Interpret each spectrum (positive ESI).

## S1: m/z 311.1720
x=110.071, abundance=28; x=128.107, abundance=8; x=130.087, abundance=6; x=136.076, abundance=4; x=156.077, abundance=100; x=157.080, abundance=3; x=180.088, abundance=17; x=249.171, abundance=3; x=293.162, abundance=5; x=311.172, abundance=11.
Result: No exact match. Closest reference: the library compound, CCCCC(=O)NC(Cc1c[nH]cn1)C(=O)O ([M+H]+ 240.1343), shifted by +71.0371 (+C3H5NO). That gives C14H22N4O4 ([M+H]+). The link is tentative. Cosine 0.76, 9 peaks. tR 0.7 min.
Fragment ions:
  110.071: C5H8N3+
  128.107: C7H14NO+
  136.076: C8H10NO+
  156.077: C6H10N3O2+
  293.162: C14H21N4O3+
  311.172: C14H23N4O4+ precursor

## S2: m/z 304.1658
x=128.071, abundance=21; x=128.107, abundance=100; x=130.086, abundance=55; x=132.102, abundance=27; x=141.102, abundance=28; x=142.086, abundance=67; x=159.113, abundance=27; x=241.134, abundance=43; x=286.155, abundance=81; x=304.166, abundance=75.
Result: Likely formula C16H21N3O3 ([M+H]+, ion C16H22N3O3+). tR 0.7 min.
Fragment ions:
  128.071: C6H10NO2+
  128.107: C7H14NO+
  130.086: C6H12NO2+
  132.102: C6H14NO2+
  141.102: C7H13N2O+
  142.086: C7H12NO2+
  159.113: C7H15N2O2+
  241.134: C15H17N2O+
  286.155: C16H20N3O2+
  304.166: C16H22N3O3+ precursor

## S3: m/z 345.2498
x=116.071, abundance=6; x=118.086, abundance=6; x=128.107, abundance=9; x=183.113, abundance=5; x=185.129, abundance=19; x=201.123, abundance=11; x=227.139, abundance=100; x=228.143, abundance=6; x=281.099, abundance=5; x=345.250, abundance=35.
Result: Likely formula C16H32N4O4 ([M+H]+, ion C16H33N4O4+). tR 0.8 min.
Fragment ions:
  116.071: C5H10NO2+
  118.086: C5H12NO2+
  128.107: C7H14NO+
  183.113: C9H15N2O2+
  185.129: C9H17N2O2+
  201.123: C9H17N2O3+
  227.139: C11H19N2O3+
  345.250: C16H33N4O4+ precursor
Possible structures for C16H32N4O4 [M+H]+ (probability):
  0.19 CC(=O)NCCCCCNC(=O)CCC(=O)N(O)CCCCCN (in silico)
  0.81 none of these

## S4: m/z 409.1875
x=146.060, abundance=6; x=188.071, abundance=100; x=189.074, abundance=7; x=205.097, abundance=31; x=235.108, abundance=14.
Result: Ion formula C22H25N4O4+; adduct and structure open. Likely class: Indoles and derivatives. tR 1.0 min.
Fragment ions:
  146.060: C9H8NO+
  188.071: C11H10NO2+
  205.097: C11H13N2O2+
  235.108: C12H15N2O3+

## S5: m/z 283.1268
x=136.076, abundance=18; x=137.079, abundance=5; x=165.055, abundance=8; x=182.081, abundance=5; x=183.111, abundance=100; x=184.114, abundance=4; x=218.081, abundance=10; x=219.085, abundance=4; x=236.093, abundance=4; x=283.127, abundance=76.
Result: Unassigned. tR 1.5 min.

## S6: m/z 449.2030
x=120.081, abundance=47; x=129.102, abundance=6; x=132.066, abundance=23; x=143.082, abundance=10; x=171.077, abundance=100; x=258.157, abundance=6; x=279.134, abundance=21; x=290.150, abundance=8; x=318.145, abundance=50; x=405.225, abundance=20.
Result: Likely formula C21H28N4O7 ([M+H]+, ion C21H29N4O7+). tR 1.7 min.
Fragment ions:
  120.081: C8H10N+
  129.102: C6H13N2O+
  132.066: C5H10NO3+
  143.082: C6H11N2O2+
  171.077: C7H11N2O3+
  279.134: C14H19N2O4+
  290.150: C15H20N3O3+
  318.145: C16H20N3O4+

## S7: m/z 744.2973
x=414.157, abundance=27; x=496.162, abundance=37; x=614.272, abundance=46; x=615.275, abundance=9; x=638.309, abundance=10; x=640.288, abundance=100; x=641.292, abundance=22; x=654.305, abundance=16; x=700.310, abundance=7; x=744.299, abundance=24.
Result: Unassigned. tR 1.7 min.

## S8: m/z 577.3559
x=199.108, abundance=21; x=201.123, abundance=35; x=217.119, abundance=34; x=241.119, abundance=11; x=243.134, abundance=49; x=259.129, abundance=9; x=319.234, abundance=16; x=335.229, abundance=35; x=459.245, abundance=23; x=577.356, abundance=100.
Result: Likely formula C25H48N6O9 ([M+H]+, ion C25H49N6O9+). tR 1.9 min.
Fragment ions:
  199.108: C9H15N2O3+
  201.123: C9H17N2O3+
  217.119: C9H17N2O4+
  241.119: C11H17N2O4+
  243.134: C11H19N2O4+
  259.129: C11H19N2O5+
  319.234: C14H31N4O4+
  335.229: C14H31N4O5+
  459.245: C20H35N4O8+
  577.356: C25H49N6O9+ precursor

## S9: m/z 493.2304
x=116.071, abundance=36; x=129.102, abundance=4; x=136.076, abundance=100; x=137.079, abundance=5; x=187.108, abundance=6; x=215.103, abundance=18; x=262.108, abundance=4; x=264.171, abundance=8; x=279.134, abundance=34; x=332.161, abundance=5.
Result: Likely formula C23H32N4O8 ([M+H]+, ion C23H33N4O8+). tR 2.1 min.
Fragment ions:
  116.071: C5H10NO2+
  136.076: C8H10NO+
  187.108: C8H15N2O3+
  215.103: C9H15N2O4+
  264.171: C14H22N3O2+
  279.134: C14H19N2O4+
  332.161: C17H22N3O4+

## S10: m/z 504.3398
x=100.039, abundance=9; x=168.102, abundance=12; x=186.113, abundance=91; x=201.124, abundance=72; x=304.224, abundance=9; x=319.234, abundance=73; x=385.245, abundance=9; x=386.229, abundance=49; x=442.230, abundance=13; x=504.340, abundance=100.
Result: Likely formula C23H45N5O7 ([M+H]+, ion C23H46N5O7+). Likely class: Fatty Acyls. tR 2.1 min.
Fragment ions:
  100.039: C4H6NO2+
  168.102: C9H14NO2+
  186.113: C9H16NO3+
  201.124: C9H17N2O3+
  304.224: C14H30N3O4+
  319.234: C14H31N4O4+
  385.245: C18H33N4O5+
  386.229: C18H32N3O6+
  504.340: C23H46N5O7+ precursor
Possible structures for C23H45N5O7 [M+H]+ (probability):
  0.16 NCCCCCN(O)C(=O)CCC(=O)NCCCCCN(O)C(=O)CCC(=O)NCCCCCO (in silico)
  0.84 none of these

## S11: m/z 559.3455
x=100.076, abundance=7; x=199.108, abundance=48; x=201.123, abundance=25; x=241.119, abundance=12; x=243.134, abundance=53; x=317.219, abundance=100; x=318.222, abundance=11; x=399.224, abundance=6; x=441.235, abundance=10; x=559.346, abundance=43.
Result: Level 3: C25H46N6O8 | [M+H]+ | N(O)(CCCCCNC(=O)CCC(=O)NCCCCNC=O)C(=O)CCC(=O)NCCCCCN(O)C(C)=O or isomer. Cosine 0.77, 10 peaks. tR 2.1 min.
Fragment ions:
  241.119: C11H17N2O4+
  243.134: C11H19N2O4+
  317.219: C14H29N4O4+
  399.224: C18H31N4O6+
  441.235: C20H33N4O7+
  559.346: C25H47N6O8+ precursor

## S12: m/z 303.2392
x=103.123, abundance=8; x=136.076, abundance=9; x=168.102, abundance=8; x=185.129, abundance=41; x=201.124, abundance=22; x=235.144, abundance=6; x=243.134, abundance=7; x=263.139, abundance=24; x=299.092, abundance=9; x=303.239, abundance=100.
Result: Likely formula C14H30N4O3 ([M+H]+, ion C14H31N4O3+). tR 2.2 min.
Fragment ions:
  103.123: C5H15N2+
  136.076: C8H10NO+
  185.129: C9H17N2O2+
  201.124: C9H17N2O3+
  303.239: C14H31N4O3+ precursor
Possible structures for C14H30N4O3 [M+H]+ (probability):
  0.21 NCCCCCNC(=O)CCC(=O)N(O)CCCCCN (in silico)
  0.79 none of these

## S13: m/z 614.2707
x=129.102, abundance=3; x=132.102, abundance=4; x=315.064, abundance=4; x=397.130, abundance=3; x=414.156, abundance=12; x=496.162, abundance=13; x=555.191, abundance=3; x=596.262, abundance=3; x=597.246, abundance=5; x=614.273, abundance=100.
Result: Formula C30H37F2N7O3S ([M+H]+), rings plus double bonds: 15. No structure assigned. tR 2.2 min.
Fragment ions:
  129.102: C6H13N2O+
  132.102: C6H14NO2+
  397.130: C21H19F2N4S+
  496.162: C25H24F2N5O2S+
  596.262: C30H36F2N7O2S+
  597.246: C30H35F2N6O3S+
  614.273: C30H38F2N7O3S+ precursor

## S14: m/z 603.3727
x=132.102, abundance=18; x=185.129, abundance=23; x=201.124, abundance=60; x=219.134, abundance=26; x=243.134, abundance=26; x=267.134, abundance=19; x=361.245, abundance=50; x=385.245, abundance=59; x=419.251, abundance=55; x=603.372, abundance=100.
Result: Likely formula C27H50N6O9 ([M+H]+, ion C27H51N6O9+). tR 2.2 min.
Fragment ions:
  132.102: C6H14NO2+
  185.129: C9H17N2O2+
  201.124: C9H17N2O3+
  219.134: C9H19N2O4+
  243.134: C11H19N2O4+
  267.134: C13H19N2O4+
  361.245: C16H33N4O5+
  385.245: C18H33N4O5+
  419.251: C18H35N4O7+
  603.372: C27H51N6O9+ precursor
Possible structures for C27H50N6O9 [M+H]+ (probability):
  0.12 NCCCCCNC(=O)CCC(=O)N(O)CCCCCNC(=O)CCC(=O)N(O)CCCCCNC(=O)CCC(=O)O (in silico)
  0.88 none of these

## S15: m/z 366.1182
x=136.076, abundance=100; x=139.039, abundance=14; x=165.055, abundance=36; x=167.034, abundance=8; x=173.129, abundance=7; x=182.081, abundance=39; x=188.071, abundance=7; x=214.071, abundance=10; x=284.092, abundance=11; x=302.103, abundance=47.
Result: Ion formula C17H20NO8+; adduct and structure open. Likely class: Carboxylic acids and derivatives. tR 2.3 min.
Fragment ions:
  136.076: C8H10NO+
  139.039: C7H7O3+
  165.055: C9H9O3+
  167.034: C8H7O4+
  182.081: C9H12NO3+
  188.071: C11H10NO2+
  214.071: C9H12NO5+
  284.092: C16H14NO4+
  302.103: C16H16NO5+

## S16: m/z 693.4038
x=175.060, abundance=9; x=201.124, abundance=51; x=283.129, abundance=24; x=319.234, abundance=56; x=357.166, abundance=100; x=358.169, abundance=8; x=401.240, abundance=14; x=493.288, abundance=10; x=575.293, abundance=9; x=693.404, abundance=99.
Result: Likely formula C30H56N6O12 ([M+H]+, ion C30H57N6O12+). Likely class: Fatty Acyls. tR 2.3 min.
Fragment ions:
  175.060: C7H11O5+
  201.124: C9H17N2O3+
  283.129: C13H19N2O5+
  319.234: C14H31N4O4+
  357.166: C16H25N2O7+
  401.240: C18H33N4O6+
  493.288: C21H41N4O9+
  575.293: C25H43N4O11+
  693.404: C30H57N6O12+ precursor
Possible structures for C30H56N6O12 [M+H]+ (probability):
  0.12 NCCCCCN(O)C(=O)CCC(=O)NCCCCCN(O)C(=O)CCC(=O)NCCCCCN(O)C(=O)CCC(=O)OCC(O)CO (in silico)
  0.88 none of these

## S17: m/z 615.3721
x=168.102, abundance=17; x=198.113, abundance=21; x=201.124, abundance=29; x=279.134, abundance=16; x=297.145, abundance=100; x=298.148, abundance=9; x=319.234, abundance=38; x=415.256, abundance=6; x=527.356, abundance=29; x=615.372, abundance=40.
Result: Ion formula C28H51N6O9+; adduct and structure open. Another ion of the same compound would help confirm this. tR 2.4 min.
Fragment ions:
  168.102: C9H14NO2+
  198.113: C10H16NO3+
  201.124: C9H17N2O3+
  279.134: C14H19N2O4+
  297.145: C14H21N2O5+
  319.234: C14H31N4O4+
  415.256: C19H35N4O6+
  527.356: C25H47N6O6+
  615.372: C28H51N6O9+ precursor

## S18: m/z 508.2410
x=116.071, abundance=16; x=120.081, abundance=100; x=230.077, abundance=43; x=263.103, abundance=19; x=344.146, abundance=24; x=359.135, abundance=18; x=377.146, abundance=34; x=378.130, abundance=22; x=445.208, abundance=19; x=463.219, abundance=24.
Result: Likely formula C23H33N5O8 ([M+H]+, ion C23H34N5O8+). Likely class: Polypeptides. tR 2.4 min.
Fragment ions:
  116.071: C5H10NO2+
  120.081: C8H10N+
  230.077: C8H12N3O5+
  263.103: C13H15N2O4+
  344.146: C14H22N3O7+
  359.135: C17H19N4O5+
  377.146: C17H21N4O6+
  378.130: C17H20N3O7+
  445.208: C22H29N4O6+
  463.219: C22H31N4O7+

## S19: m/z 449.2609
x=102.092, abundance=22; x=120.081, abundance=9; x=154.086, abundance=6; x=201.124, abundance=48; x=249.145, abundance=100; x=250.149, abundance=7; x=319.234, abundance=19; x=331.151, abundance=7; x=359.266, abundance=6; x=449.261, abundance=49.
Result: Likely formula C19H36N4O8 ([M+H]+, ion C19H37N4O8+). tR 2.5 min.
Fragment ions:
  102.092: C5H12NO+
  120.081: C8H10N+
  154.086: C8H12NO2+
  201.124: C9H17N2O3+
  249.145: C10H21N2O5+
  319.234: C14H31N4O4+
  331.151: C14H23N2O7+
  359.266: C17H35N4O4+
  449.261: C19H37N4O8+ precursor

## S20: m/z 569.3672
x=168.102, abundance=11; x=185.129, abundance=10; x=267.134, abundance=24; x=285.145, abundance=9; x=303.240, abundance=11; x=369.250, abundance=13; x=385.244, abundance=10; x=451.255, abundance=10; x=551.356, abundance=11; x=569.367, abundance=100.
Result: Likely formula C27H48N6O7 ([M+H]+, ion C27H49N6O7+). tR 2.6 min.
Fragment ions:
  168.102: C9H14NO2+
  185.129: C9H17N2O2+
  267.134: C13H19N2O4+
  285.145: C13H21N2O5+
  303.240: C14H31N4O3+
  369.250: C18H33N4O4+
  385.244: C18H33N4O5+
  451.255: C22H35N4O6+
  551.356: C27H47N6O6+
  569.367: C27H49N6O7+ precursor

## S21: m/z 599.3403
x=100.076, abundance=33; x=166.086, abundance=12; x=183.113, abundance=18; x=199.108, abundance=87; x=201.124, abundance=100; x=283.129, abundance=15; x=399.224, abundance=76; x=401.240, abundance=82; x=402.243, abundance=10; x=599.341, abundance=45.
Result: Likely formula C27H46N6O9 ([M+H]+, ion C27H47N6O9+). Likely class: Macrolactams. tR 2.7 min.
Fragment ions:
  100.076: C5H10NO+
  166.086: C9H12NO2+
  183.113: C9H15N2O2+
  199.108: C9H15N2O3+
  201.124: C9H17N2O3+
  283.129: C13H19N2O5+
  399.224: C18H31N4O6+
  401.240: C18H33N4O6+
  599.341: C27H47N6O9+ precursor
Possible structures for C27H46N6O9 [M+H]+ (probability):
  0.13 O=C1CCC(=O)N(O)CCCCCNC(=O)CCC(=O)N(O)CCCCCNC(=O)CCC(=O)N(O)CCCC=CN1 (in silico)
  0.87 none of these

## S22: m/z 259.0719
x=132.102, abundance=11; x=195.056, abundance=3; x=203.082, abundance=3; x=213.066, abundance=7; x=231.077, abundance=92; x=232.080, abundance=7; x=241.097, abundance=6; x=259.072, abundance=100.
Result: Likely formula C13H10N2O4 ([M+H]+, ion C13H11N2O4+). tR 2.7 min.
Fragment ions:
  213.066: C12H9N2O2+
  231.077: C12H11N2O3+
  259.072: C13H11N2O4+ precursor

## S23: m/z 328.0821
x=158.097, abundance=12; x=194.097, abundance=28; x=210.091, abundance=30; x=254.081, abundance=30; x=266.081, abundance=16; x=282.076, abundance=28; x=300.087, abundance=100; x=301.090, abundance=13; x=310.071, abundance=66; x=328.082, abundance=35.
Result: Likely formula C17H13NO6 ([M+H]+, ion C17H14NO6+). tR 2.7 min.
Fragment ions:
  194.097: C14H12N+
  210.091: C14H12NO+
  254.081: C15H12NO3+
  266.081: C16H12NO3+
  282.076: C16H12NO4+
  300.087: C16H14NO5+
  310.071: C17H12NO5+
  328.082: C17H14NO6+ precursor

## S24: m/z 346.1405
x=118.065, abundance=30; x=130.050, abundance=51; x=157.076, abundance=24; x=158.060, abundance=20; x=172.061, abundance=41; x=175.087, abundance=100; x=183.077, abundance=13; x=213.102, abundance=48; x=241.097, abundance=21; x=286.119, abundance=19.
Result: Likely formula C17H19N3O5 ([M+H]+, ion C17H20N3O5+). Likely class: Carboxylic acids and derivatives. tR 2.8 min.
Fragment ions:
  118.065: C8H8N+
  130.050: C5H8NO3+
  157.076: C10H9N2+
  158.060: C10H8NO+
  172.061: C7H10NO4+
  175.087: C10H11N2O+
  183.077: C8H11N2O3+
  213.102: C13H13N2O+
  241.097: C14H13N2O2+
  286.119: C15H16N3O3+

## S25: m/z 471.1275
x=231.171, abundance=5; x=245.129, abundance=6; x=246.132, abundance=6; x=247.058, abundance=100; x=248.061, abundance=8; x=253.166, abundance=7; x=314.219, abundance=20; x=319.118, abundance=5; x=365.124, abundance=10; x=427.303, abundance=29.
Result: Unknown. tR 2.8 min.

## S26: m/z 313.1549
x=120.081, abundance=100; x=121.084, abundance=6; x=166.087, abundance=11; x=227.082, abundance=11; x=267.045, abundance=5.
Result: [M+H]+ of C18H20N2O3: Phe-Phe, NC(Cc1ccccc1)C(=O)NC(Cc1ccccc1)C(=O)O, or an isomer much like it. Likely class: Carboxylic acids and derivatives. tR 2.8 min.
Fragment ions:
  120.081: C8H10N+
  166.087: C9H12NO2+
  227.082: C13H11N2O2+
Possible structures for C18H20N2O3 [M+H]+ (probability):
  0.93 Phe-Phe, NC(Cc1ccccc1)C(=O)NC(Cc1ccccc1)C(=O)O
  0.07 none of these

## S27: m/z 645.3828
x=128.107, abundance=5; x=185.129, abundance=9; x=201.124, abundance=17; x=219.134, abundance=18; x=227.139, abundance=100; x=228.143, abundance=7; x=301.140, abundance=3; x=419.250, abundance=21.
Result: Likely formula C29H52N6O10 ([M+H]+, ion C29H53N6O10+). tR 2.8 min.
Fragment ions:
  128.107: C7H14NO+
  185.129: C9H17N2O2+
  201.124: C9H17N2O3+
  219.134: C9H19N2O4+
  227.139: C11H19N2O3+
  419.250: C18H35N4O7+
Possible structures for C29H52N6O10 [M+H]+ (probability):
  0.22 CC(=O)NCCCCCNC(=O)CCC(=O)N(O)CCCCCNC(=O)CCC(=O)N(O)CCCCCNC(=O)CCC(=O)O (in silico)
  0.05 CC(=O)N(O)CCCCCNC(=O)CCC(=O)N(O)CCCCCNC(=O)CCC(=O)N(O)CCCCCNC(=O)CCC=O
  0.73 none of these

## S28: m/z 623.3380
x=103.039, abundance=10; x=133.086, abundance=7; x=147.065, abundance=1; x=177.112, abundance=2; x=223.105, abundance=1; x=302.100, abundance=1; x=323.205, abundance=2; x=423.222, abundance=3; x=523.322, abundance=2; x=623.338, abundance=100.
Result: Likely formula C27H48N6O9 ([M+Na]+, ion C27H48N6NaO9+). Likely class: Macrolactams. tR 3.0 min.
Fragment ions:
  103.039: C4H7O3+
  133.086: C6H13O3+
  147.065: C6H11O4+
  177.112: C8H17O4+
  223.105: C9H16N2NaO3+
  302.100: C14H17NNaO5+
  323.205: C14H28N4NaO3+
  423.222: C18H32N4NaO6+
  523.322: C23H44N6NaO6+
  623.338: C27H48N6NaO9+ precursor
Possible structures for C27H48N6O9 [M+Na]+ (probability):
  0.24 deferrioxamine E, O=C1CCC(O)=NCCCCCN(O)C(=O)CCC(O)=NCCCCCN(O)C(=O)CCC(O)=NCCCCCN1O
  0.76 none of these

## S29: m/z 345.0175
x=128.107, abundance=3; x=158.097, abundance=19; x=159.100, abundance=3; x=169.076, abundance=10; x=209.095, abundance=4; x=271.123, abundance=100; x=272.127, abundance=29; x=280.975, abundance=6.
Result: Not annotated. tR 3.1 min.

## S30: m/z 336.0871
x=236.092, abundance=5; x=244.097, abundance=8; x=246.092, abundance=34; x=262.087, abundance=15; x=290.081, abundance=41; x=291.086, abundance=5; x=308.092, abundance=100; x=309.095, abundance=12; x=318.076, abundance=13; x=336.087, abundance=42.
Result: Ion formula probably C19H14NO5+. tR 3.3 min.
Fragment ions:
  246.092: C17H12NO+
  262.087: C17H12NO2+
  290.081: C18H12NO3+
  308.092: C18H14NO4+
  318.076: C19H12NO4+
  336.087: C19H14NO5+ precursor

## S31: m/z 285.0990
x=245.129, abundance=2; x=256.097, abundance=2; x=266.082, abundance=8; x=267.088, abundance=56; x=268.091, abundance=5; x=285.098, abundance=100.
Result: Ion formula C14H13N4O3+; adduct and structure open. tR 3.4 min.
Fragment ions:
  267.088: C14H11N4O2+
  285.098: C14H13N4O3+ precursor

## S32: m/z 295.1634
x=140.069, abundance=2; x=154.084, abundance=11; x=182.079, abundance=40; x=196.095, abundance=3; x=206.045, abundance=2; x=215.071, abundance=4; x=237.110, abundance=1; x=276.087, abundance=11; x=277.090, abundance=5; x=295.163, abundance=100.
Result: Likely formula C13H24N2O4 ([M+Na]+, ion C13H24N2NaO4+). Another ion of the same compound would help confirm this. tR 3.5 min.
Fragment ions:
  154.084: C6H13NNaO2+
  182.079: C7H13NNaO3+
  196.095: C8H15NNaO3+
  295.163: C13H24N2NaO4+ precursor

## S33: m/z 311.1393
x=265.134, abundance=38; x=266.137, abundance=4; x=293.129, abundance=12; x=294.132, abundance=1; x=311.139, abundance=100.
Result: Likely formula C18H18N2O3 ([M+H]+, ion C18H19N2O3+). tR 3.6 min.
Fragment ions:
  265.134: C17H17N2O+
  293.129: C18H17N2O2+
  311.139: C18H19N2O3+ precursor

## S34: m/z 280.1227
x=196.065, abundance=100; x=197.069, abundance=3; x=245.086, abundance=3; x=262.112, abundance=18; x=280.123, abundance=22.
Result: Likely formula C12H17N5OS ([M+H]+, ion C12H18N5OS+). tR 3.7 min.
Fragment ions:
  196.065: C7H10N5S+
  262.112: C12H16N5S+
  280.123: C12H18N5OS+ precursor
Possible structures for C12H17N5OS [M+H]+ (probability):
  0.19 CSc1nc(NCC=C(C)CO)c2c(ncn2C)n1
  0.06 CSc1nc(NCC=C(C)CO)c2ncn(C)c2n1 (in silico)
  0.04 CSc1nc(N(C)CC=C(C)CO)c2[nH]cnc2n1 (in silico)
  0.71 none of these

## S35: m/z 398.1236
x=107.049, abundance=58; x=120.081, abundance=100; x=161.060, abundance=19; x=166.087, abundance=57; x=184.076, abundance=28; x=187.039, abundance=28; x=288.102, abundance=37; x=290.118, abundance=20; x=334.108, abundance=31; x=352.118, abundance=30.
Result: Likely formula C21H19NO7 ([M+H]+, ion C21H20NO7+). Likely class: Carboxylic acids and derivatives. tR 4.4 min.
Fragment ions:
  107.049: C7H7O+
  120.081: C8H10N+
  161.060: C10H9O2+
  166.087: C9H12NO2+
  184.076: C12H10NO+
  187.039: C11H7O3+
  288.102: C19H14NO2+
  290.118: C19H16NO2+
  334.108: C20H16NO4+
  352.118: C20H18NO5+

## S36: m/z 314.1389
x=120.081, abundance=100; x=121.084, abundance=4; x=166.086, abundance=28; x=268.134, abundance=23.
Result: Likely formula C18H19NO4 ([M+H]+, ion C18H20NO4+). Likely class: Carboxylic acids and derivatives. tR 4.9 min.
Fragment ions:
  120.081: C8H10N+
  166.086: C9H12NO2+
  268.134: C17H18NO2+
Possible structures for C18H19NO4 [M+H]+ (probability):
  0.14 O=C(NC(Cc1ccccc1)C(=O)O)C(O)Cc1ccccc1 (in silico)
  0.05 O=C(O)C(Cc1ccccc1)NC1OC(=O)C2C3C=CC(C3)C12
  0.81 none of these

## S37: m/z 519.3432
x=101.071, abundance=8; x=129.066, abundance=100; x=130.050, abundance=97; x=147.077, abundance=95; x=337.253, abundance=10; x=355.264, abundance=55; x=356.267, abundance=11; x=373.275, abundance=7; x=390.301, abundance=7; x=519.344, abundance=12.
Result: Ion formula C29H47N2O6+; adduct and structure open. Likely class: Steroids and steroid derivatives. tR 4.9 min.
Fragment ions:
  101.071: C4H9N2O+
  129.066: C5H9N2O2+
  130.050: C5H8NO3+
  147.077: C5H11N2O3+
  337.253: C24H33O+
  355.264: C24H35O2+
  373.275: C24H37O3+
  390.301: C24H40NO3+
  519.344: C29H47N2O6+ precursor

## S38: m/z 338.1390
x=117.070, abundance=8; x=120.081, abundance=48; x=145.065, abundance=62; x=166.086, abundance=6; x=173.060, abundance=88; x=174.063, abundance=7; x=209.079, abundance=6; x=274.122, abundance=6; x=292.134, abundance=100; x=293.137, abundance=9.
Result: Ion formula C20H20NO4+; adduct and structure open. Likely class: Carboxylic acids and derivatives. tR 4.9 min.
Fragment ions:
  117.070: C9H9+
  120.081: C8H10N+
  145.065: C10H9O+
  166.086: C9H12NO2+
  173.060: C11H9O2+
  274.122: C19H16NO+
  292.134: C19H18NO2+

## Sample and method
Organism or sample type: Streptomyces sp. BK022
Instrument: Q Exactive
Medium: R2A
Extract: methanol-water (1:1)
Material: culture supernatant
Strain: Streptomyces sp. BK022
Method: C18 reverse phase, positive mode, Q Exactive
Project: Populus trees 153 microbial isolates
